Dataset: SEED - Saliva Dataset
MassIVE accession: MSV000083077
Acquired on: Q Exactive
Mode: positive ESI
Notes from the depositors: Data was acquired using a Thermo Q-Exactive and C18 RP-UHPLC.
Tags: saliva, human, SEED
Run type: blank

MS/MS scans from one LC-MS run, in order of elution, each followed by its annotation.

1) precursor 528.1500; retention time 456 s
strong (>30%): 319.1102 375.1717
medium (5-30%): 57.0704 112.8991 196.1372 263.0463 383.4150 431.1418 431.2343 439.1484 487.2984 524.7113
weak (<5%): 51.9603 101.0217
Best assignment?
No annotation.

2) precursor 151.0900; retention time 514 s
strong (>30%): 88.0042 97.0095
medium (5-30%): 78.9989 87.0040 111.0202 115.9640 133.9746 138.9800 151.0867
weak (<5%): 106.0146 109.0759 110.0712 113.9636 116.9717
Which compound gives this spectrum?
Unknown.

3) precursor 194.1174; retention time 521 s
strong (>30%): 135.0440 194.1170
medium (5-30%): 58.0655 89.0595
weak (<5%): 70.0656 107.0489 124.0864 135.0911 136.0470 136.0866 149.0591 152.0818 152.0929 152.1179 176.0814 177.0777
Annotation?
Composition C11H16NO2+; not identified further.
Ranked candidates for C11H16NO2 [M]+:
(4-carboxyphenyl)methyl-trimethylazanium, C[N+](C)(C)Cc1ccc(C(=O)O)cc1 0.41
something else 0.59

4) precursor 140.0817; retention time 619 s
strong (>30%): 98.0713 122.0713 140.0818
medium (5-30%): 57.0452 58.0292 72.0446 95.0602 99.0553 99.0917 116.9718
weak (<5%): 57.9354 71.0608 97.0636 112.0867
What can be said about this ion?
Composition C6H10N3O+; not identified further. Class: Organonitrogen compounds.

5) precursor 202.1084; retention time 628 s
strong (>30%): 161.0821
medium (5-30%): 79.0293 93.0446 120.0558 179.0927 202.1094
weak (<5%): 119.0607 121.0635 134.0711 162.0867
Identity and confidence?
Composition C10H12N5+; not identified further.

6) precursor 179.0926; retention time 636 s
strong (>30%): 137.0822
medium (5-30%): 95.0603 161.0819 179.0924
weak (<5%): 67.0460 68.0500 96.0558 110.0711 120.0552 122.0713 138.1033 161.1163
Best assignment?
Composition C8H11N4O+; not identified further.

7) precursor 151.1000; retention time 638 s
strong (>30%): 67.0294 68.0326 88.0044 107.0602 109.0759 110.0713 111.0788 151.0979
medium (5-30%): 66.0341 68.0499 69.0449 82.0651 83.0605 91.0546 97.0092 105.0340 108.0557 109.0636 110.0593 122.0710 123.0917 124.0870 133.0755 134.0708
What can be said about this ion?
Composition C7H11N4+; not identified further.

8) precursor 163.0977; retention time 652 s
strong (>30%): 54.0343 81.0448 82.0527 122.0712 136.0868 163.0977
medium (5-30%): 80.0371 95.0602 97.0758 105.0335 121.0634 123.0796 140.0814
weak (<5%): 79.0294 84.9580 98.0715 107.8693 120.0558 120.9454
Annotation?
Composition C8H11N4+; not identified further.
